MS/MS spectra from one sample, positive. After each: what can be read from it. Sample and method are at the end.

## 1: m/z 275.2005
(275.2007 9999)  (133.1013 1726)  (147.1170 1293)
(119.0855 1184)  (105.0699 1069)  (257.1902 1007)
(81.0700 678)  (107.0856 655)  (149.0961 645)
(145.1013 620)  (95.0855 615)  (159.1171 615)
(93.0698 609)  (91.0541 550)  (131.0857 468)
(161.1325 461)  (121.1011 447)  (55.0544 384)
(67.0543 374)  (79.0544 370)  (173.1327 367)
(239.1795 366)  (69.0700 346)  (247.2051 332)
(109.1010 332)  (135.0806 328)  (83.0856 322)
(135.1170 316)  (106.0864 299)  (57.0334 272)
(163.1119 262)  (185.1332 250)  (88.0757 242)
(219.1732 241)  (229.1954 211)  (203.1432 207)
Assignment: Ion formula C18H27O2+; adduct and structure open. Retention 275 s. CE 30.
Fragment ions: 55.0544 C4H7+ | 57.0334 C3H5O+ | 67.0543 C5H7+ | 69.0700 C5H9+ | 79.0544 C6H7+ | 81.0700 C6H9+ | 83.0856 C6H11+ | 91.0541 C7H7+ | 93.0698 C7H9+ | 95.0855 C7H11+ | 105.0699 C8H9+ | 107.0856 C8H11+ | 109.1010 C8H13+ | 119.0855 C9H11+ | 121.1011 C9H13+ | 131.0857 C10H11+ | 133.1013 C10H13+ | 135.0806 C9H11O+ | 135.1170 C10H15+ | 145.1013 C11H13+ | 147.1170 C11H15+ | 149.0961 C10H13O+ | 159.1171 C12H15+ | 161.1325 C12H17+ | 163.1119 C11H15O+ | 173.1327 C13H17+ | 185.1332 C14H17+ (loss of C4H10O2) | 203.1432 C14H19O+ (loss of C4H8O) | 229.1954 C17H25+ (loss of CH2O2) | 239.1795 C18H23+ (loss of 2 H2O) | 247.2051 C17H27O+ (loss of CO) | 257.1902 C18H25O+ (loss of H2O) | 275.2007 C18H27O2+ precursor

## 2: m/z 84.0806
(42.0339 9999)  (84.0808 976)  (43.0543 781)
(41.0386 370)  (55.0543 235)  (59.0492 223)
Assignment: Ion formula C5H10N+; adduct and structure open. Retention 270 s. CE 30.
Fragment ions: 42.0339 C2H4N+ (loss of C3H6) | 43.0543 C3H7+ (loss of C2H3N) | 84.0808 C5H10N+ precursor

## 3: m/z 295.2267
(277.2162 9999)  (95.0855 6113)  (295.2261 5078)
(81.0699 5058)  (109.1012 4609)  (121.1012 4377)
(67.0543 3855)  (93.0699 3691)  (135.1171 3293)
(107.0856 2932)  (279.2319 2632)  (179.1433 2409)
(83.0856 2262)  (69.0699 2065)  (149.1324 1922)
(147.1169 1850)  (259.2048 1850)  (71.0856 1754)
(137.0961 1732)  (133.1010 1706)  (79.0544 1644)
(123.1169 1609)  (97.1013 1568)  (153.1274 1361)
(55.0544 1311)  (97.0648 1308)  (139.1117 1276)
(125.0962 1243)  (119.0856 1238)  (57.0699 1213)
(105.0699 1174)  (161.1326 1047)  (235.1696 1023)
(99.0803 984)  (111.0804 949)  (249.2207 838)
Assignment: Ion formula C18H31O3+; adduct and structure open. Retention 274 s. CE 30.
Fragment ions: 55.0544 C4H7+ | 57.0699 C4H9+ | 67.0543 C5H7+ | 69.0699 C5H9+ | 71.0856 C5H11+ | 79.0544 C6H7+ | 81.0699 C6H9+ | 83.0856 C6H11+ | 93.0699 C7H9+ | 95.0855 C7H11+ | 97.0648 C6H9O+ | 97.1013 C7H13+ | 99.0803 C6H11O+ | 105.0699 C8H9+ | 107.0856 C8H11+ | 109.1012 C8H13+ | 111.0804 C7H11O+ | 119.0856 C9H11+ | 121.1012 C9H13+ | 123.1169 C9H15+ | 125.0962 C8H13O+ | 133.1010 C10H13+ | 135.1171 C10H15+ | 137.0961 C9H13O+ | 139.1117 C9H15O+ | 147.1169 C11H15+ | 149.1324 C11H17+ | 153.1274 C10H17O+ | 161.1326 C12H17+ | 179.1433 C12H19O+ | 235.1696 C15H23O2+ (loss of C3H8O) | 249.2207 C17H29O+ (loss of CH2O2) | 259.2048 C18H27O+ (loss of 2 H2O) | 277.2162 C18H29O2+ (loss of H2O) | 295.2261 C18H31O3+ precursor

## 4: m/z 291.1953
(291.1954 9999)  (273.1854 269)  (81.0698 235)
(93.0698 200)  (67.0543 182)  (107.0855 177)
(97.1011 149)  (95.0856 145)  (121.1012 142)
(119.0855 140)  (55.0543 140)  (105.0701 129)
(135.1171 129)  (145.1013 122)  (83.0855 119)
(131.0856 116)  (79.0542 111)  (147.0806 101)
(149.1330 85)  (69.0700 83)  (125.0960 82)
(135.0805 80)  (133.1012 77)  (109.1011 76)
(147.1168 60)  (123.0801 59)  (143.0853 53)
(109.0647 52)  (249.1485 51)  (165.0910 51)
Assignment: Ion formula C18H27O3+; adduct and structure open. May be an in-source fragment. Retention 275 s. CE 30.
Fragment ions: 55.0543 C4H7+ | 67.0543 C5H7+ | 69.0700 C5H9+ | 79.0542 C6H7+ | 81.0698 C6H9+ | 83.0855 C6H11+ | 93.0698 C7H9+ | 95.0856 C7H11+ | 97.1011 C7H13+ | 105.0701 C8H9+ | 107.0855 C8H11+ | 109.0647 C7H9O+ | 109.1011 C8H13+ | 119.0855 C9H11+ | 121.1012 C9H13+ | 123.0801 C8H11O+ | 125.0960 C8H13O+ | 131.0856 C10H11+ | 133.1012 C10H13+ | 135.0805 C9H11O+ | 135.1171 C10H15+ | 143.0853 C11H11+ | 145.1013 C11H13+ | 147.0806 C10H11O+ | 147.1168 C11H15+ | 149.1330 C11H17+ | 165.0910 C10H13O2+ | 249.1485 C15H21O3+ (loss of C3H6) | 273.1854 C18H25O2+ (loss of H2O) | 291.1954 C18H27O3+ precursor

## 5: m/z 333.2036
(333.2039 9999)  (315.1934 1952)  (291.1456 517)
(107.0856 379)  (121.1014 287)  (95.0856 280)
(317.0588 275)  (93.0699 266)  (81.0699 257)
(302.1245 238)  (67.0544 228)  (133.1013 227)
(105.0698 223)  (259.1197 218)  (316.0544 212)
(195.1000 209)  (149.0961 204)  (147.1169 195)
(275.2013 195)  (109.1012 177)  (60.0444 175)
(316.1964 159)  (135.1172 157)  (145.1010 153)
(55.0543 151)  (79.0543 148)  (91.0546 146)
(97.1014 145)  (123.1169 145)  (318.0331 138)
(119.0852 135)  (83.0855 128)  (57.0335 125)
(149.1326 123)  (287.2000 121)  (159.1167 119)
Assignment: Likely formula C18H30O4 ([M+Na]+, ion C18H30NaO4+). Retention 273 s. CE 30.
Fragment ions: 55.0543 C4H7+ | 57.0335 C3H5O+ | 67.0544 C5H7+ | 79.0543 C6H7+ | 81.0699 C6H9+ | 83.0855 C6H11+ | 91.0546 C7H7+ | 93.0699 C7H9+ | 95.0856 C7H11+ | 97.1014 C7H13+ | 105.0698 C8H9+ | 107.0856 C8H11+ | 109.1012 C8H13+ | 119.0852 C9H11+ | 121.1014 C9H13+ | 123.1169 C9H15+ | 133.1013 C10H13+ | 135.1172 C10H15+ | 145.1010 C11H13+ | 147.1169 C11H15+ | 149.0961 C10H13O+ | 149.1326 C11H17+ | 159.1167 C12H15+ | 195.1000 C9H16NaO3+ | 275.2013 C18H27O2+ (loss of H3NaO2) | 315.1934 C18H28NaO3+ (loss of H2O) | 333.2039 C18H30NaO4+ precursor

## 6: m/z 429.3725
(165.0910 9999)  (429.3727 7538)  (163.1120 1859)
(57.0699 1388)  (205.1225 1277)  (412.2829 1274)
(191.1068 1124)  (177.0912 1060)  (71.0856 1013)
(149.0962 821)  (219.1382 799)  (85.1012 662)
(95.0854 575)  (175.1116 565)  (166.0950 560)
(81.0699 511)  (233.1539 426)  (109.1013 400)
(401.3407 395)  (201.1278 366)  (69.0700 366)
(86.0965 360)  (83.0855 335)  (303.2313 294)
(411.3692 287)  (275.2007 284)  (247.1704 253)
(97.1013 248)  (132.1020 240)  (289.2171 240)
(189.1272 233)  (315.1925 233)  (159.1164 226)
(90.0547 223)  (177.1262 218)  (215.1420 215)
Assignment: Ion formula C29H49O2+; adduct and structure open. Likely class: Prenol lipids. Retention 276 s. CE 30.
Fragment ions: 57.0699 C4H9+ | 71.0856 C5H11+ | 81.0699 C6H9+ | 85.1012 C6H13+ | 95.0854 C7H11+ | 149.0962 C10H13O+ | 163.1120 C11H15O+ | 165.0910 C10H13O2+ | 175.1116 C12H15O+ | 177.0912 C11H13O2+ | 191.1068 C12H15O2+ | 205.1225 C13H17O2+ | 219.1382 C14H19O2+ | 233.1539 C15H21O2+ | 429.3727 C29H49O2+ precursor

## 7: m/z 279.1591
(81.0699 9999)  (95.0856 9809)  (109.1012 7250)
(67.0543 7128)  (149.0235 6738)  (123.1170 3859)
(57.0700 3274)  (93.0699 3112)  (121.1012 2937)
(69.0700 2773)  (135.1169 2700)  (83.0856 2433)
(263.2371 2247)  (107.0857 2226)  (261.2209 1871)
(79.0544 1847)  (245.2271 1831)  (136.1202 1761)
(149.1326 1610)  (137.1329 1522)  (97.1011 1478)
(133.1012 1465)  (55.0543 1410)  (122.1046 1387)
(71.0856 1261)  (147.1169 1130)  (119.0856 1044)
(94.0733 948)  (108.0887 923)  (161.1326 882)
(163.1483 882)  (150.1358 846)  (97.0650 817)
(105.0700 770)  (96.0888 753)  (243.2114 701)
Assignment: Likely formula C16H22O4 ([M+H]+, ion C16H23O4+). Retention 271 s. CE 30.
Fragment ions: 55.0543 C4H7+ | 57.0700 C4H9+ | 67.0543 C5H7+ | 69.0700 C5H9+ | 71.0856 C5H11+ | 79.0544 C6H7+ | 81.0699 C6H9+ | 83.0856 C6H11+ | 93.0699 C7H9+ | 95.0856 C7H11+ | 97.0650 C6H9O+ | 97.1011 C7H13+ | 105.0700 C8H9+ | 107.0857 C8H11+ | 109.1012 C8H13+ | 119.0856 C9H11+ | 121.1012 C9H13+ | 123.1170 C9H15+ | 133.1012 C10H13+ | 135.1169 C10H15+ | 137.1329 C10H17+ | 147.1169 C11H15+ | 149.0235 C8H5O3+ | 149.1326 C11H17+ | 161.1326 C12H17+ | 163.1483 C12H19+

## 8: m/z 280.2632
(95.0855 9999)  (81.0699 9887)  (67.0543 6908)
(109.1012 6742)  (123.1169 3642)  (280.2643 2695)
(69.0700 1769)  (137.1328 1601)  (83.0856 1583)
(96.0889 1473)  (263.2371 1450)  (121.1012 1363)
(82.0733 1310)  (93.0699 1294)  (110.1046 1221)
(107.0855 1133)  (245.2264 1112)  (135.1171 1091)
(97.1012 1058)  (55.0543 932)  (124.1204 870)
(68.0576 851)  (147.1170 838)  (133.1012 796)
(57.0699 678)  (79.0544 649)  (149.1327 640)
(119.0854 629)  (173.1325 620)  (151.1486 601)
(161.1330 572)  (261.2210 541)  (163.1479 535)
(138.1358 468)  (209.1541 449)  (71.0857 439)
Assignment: Ion formula C18H34NO+; adduct and structure open. Likely class: Fatty Acyls. Retention 276 s. CE 30.
Fragment ions: 55.0543 C4H7+ | 57.0699 C4H9+ | 67.0543 C5H7+ | 69.0700 C5H9+ | 71.0857 C5H11+ | 79.0544 C6H7+ | 81.0699 C6H9+ | 83.0856 C6H11+ | 93.0699 C7H9+ | 95.0855 C7H11+ | 97.1012 C7H13+ | 107.0855 C8H11+ | 109.1012 C8H13+ | 119.0854 C9H11+ | 121.1012 C9H13+ | 123.1169 C9H15+ | 133.1012 C10H13+ | 135.1171 C10H15+ | 137.1328 C10H17+ | 147.1170 C11H15+ | 149.1327 C11H17+ | 151.1486 C11H19+ | 163.1479 C12H19+ | 245.2264 C18H29+ (loss of H2O + NH3) | 263.2371 C18H31O+ (loss of NH3) | 280.2643 C18H34NO+ precursor

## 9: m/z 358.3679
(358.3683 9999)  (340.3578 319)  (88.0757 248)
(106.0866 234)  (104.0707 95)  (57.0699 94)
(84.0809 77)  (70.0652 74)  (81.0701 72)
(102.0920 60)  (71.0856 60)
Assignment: Ion formula C22H48NO2+; adduct and structure open. Retention 275 s. CE 30.
Fragment ions: 57.0699 C4H9+ | 71.0856 C5H11+ | 81.0701 C6H9+ | 340.3578 C22H46NO+ (loss of H2O) | 358.3683 C22H48NO2+ precursor

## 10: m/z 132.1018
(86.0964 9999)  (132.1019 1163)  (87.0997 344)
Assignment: Ion formula C6H14NO2+; adduct and structure open. Likely class: Carboxylic acids and derivatives. Retention 275 s. CE 30.
Fragment ions: 86.0964 C5H12N+ (loss of CH2O2) | 132.1019 C6H14NO2+ precursor

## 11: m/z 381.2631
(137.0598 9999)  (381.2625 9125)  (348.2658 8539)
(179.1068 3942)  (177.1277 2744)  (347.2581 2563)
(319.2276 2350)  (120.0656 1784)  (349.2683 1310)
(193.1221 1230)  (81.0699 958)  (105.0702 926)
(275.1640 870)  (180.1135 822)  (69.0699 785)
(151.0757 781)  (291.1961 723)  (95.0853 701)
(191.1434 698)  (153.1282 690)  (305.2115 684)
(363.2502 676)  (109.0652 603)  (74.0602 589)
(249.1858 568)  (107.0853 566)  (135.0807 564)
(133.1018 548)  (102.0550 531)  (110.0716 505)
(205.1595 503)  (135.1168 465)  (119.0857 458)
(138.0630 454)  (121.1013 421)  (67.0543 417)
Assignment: Ion formula probably C22H37O5+. Another ion of the same compound would help confirm this. Retention 275 s. CE 30.
Fragment ions: 67.0543 C5H7+ | 69.0699 C5H9+ | 81.0699 C6H9+ | 95.0853 C7H11+ | 105.0702 C8H9+ | 107.0853 C8H11+ | 109.0652 C7H9O+ | 119.0857 C9H11+ | 121.1013 C9H13+ | 133.1018 C10H13+ | 135.0807 C9H11O+ | 135.1168 C10H15+ | 137.0598 C8H9O2+ | 151.0757 C9H11O2+ | 153.1282 C10H17O+ | 177.1277 C12H17O+ | 179.1068 C11H15O2+ | 191.1434 C13H19O+ | 193.1221 C12H17O2+ | 205.1595 C14H21O+ | 249.1858 C16H25O2+ | 291.1961 C18H27O3+ (loss of C4H10O2) | 305.2115 C19H29O3+ (loss of C3H8O2) | 319.2276 C20H31O3+ (loss of C2H6O2) | 381.2625 C22H37O5+ precursor

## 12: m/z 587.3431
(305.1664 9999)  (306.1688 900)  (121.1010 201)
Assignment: Unknown. Retention 271 s. CE 30.

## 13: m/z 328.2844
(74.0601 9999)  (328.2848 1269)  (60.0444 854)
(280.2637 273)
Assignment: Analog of 3-hydroxyhexadecanoyl serine (CCCCCCCCCCCCCC(O)CC(=O)NC(CO)C(=O)O); mass difference -31.9898, -O2. (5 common, 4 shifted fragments) That gives C19H37NO3 ([M+H]+). Suggests two oxygens fewer. The formula is firmer than the structure. Retention 273 s. CE 30.
Fragment ions: 60.0444 C2H6NO+ | 74.0601 C3H8NO+ | 328.2848 C19H38NO3+ precursor

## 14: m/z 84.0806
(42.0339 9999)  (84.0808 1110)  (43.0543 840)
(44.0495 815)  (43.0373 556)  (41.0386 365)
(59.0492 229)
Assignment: Ion formula C5H10N+; adduct and structure open. Likely class: Organonitrogen compounds. Retention 273 s. CE 30.
Fragment ions: 42.0339 C2H4N+ (loss of C3H6) | 43.0543 C3H7+ (loss of C2H3N) | 44.0495 C2H6N+ (loss of C3H4) | 84.0808 C5H10N+ precursor

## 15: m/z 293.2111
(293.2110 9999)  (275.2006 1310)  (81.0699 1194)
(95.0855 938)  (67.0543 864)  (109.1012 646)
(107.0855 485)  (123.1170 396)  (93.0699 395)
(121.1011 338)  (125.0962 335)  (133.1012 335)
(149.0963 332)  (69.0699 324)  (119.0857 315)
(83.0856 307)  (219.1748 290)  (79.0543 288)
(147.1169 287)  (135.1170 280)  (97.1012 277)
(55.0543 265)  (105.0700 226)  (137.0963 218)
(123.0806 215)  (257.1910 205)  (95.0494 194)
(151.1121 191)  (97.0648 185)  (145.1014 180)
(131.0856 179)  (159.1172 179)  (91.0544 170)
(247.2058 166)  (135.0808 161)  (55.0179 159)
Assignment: Ion formula C18H29O3+; adduct and structure open. Likely class: Fatty Acyls. Retention 274 s. CE 30.
Fragment ions: 55.0179 C3H3O+ | 55.0543 C4H7+ | 67.0543 C5H7+ | 69.0699 C5H9+ | 79.0543 C6H7+ | 81.0699 C6H9+ | 83.0856 C6H11+ | 91.0544 C7H7+ | 93.0699 C7H9+ | 95.0494 C6H7O+ | 95.0855 C7H11+ | 97.0648 C6H9O+ | 97.1012 C7H13+ | 105.0700 C8H9+ | 107.0855 C8H11+ | 109.1012 C8H13+ | 119.0857 C9H11+ | 121.1011 C9H13+ | 123.0806 C8H11O+ | 123.1170 C9H15+ | 125.0962 C8H13O+ | 131.0856 C10H11+ | 133.1012 C10H13+ | 135.0808 C9H11O+ | 135.1170 C10H15+ | 137.0963 C9H13O+ | 145.1014 C11H13+ | 147.1169 C11H15+ | 149.0963 C10H13O+ | 151.1121 C10H15O+ | 159.1172 C12H15+ | 219.1748 C15H23O+ (loss of C3H6O2) | 247.2058 C17H27O+ (loss of CH2O2) | 257.1910 C18H25O+ (loss of 2 H2O) | 275.2006 C18H27O2+ (loss of H2O) | 293.2110 C18H29O3+ precursor

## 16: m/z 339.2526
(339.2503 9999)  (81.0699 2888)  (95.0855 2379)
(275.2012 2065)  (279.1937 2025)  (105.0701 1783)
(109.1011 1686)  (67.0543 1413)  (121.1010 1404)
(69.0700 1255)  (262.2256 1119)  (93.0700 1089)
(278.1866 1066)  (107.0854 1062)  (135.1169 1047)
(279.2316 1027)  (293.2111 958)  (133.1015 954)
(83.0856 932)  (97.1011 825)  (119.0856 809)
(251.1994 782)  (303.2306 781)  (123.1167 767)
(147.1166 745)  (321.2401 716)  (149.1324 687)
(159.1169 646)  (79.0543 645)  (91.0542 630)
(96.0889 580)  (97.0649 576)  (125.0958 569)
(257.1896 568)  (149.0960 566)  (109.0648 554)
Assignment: Level 3: C20H34O4 | [M+H]+ | FA 20:3;O2 or isomer. Compound class: fatty acid. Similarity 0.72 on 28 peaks. Retention 273 s. CE 30.
Fragment ions: 67.0543 C5H7+ | 69.0700 C5H9+ | 79.0543 C6H7+ | 81.0699 C6H9+ | 83.0856 C6H11+ | 91.0542 C7H7+ | 93.0700 C7H9+ | 95.0855 C7H11+ | 97.0649 C6H9O+ | 97.1011 C7H13+ | 105.0701 C8H9+ | 107.0854 C8H11+ | 109.0648 C7H9O+ | 109.1011 C8H13+ | 119.0856 C9H11+ | 121.1010 C9H13+ | 123.1167 C9H15+ | 133.1015 C10H13+ | 135.1169 C10H15+ | 147.1166 C11H15+ | 149.0960 C10H13O+ | 149.1324 C11H17+ | 339.2503 C20H35O4+ precursor

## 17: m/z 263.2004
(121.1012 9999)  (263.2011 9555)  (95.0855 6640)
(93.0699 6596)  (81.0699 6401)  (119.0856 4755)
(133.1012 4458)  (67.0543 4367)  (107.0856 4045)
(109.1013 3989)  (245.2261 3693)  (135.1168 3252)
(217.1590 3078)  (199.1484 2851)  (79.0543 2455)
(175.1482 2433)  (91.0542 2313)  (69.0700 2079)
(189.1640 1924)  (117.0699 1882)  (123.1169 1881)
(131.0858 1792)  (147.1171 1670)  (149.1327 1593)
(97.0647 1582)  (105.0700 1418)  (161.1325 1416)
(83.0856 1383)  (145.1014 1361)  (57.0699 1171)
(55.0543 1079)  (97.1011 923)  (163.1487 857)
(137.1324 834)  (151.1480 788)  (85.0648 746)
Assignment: Ion formula C17H27O2+; adduct and structure open. Retention 274 s. CE 30.
Fragment ions: 55.0543 C4H7+ | 57.0699 C4H9+ | 67.0543 C5H7+ | 69.0700 C5H9+ | 79.0543 C6H7+ | 81.0699 C6H9+ | 83.0856 C6H11+ | 85.0648 C5H9O+ | 91.0542 C7H7+ | 93.0699 C7H9+ | 95.0855 C7H11+ | 97.0647 C6H9O+ | 97.1011 C7H13+ | 105.0700 C8H9+ | 107.0856 C8H11+ | 109.1013 C8H13+ | 117.0699 C9H9+ | 119.0856 C9H11+ | 121.1012 C9H13+ | 123.1169 C9H15+ | 131.0858 C10H11+ | 133.1012 C10H13+ | 135.1168 C10H15+ | 137.1324 C10H17+ | 145.1014 C11H13+ | 147.1171 C11H15+ | 149.1327 C11H17+ | 151.1480 C11H19+ | 161.1325 C12H17+ | 163.1487 C12H19+ | 175.1482 C13H19+ (loss of C4H8O2) | 189.1640 C14H21+ (loss of C3H6O2) | 199.1484 C15H19+ (loss of C2H8O2) | 217.1590 C15H21O+ (loss of C2H6O) | 263.2011 C17H27O2+ precursor

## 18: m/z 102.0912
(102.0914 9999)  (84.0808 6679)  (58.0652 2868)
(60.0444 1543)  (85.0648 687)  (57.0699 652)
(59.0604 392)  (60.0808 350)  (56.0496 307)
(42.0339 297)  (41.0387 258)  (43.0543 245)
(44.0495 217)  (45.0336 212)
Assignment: Ion formula C5H12NO+; adduct and structure open. May be an in-source fragment. Retention 273 s. CE 30.
Fragment ions: 42.0339 C2H4N+ (loss of C3H8O) | 56.0496 C3H6N+ (loss of C2H6O) | 57.0699 C4H9+ (loss of CH3NO) | 58.0652 C3H8N+ (loss of C2H4O) | 60.0444 C2H6NO+ (loss of C3H6) | 60.0808 C3H10N+ (loss of C2H2O) | 84.0808 C5H10N+ (loss of H2O) | 85.0648 C5H9O+ (loss of NH3) | 102.0914 C5H12NO+ precursor

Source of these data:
Sample origin: Medicago sativa (alfalfa silage)
Mass spectrometer: Thermo Orbitrap Exploris 120
Treatment: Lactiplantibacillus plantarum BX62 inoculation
Method: positive mode
Material: alfalfa silage
Sample metadata: chromatography: Reversed phase; Phenomenex Kinetex HILIC (50 x 2.1 mm, 2.6 μm); sample source: BX62 Silage; factor: BX62 inoculation
Dataset: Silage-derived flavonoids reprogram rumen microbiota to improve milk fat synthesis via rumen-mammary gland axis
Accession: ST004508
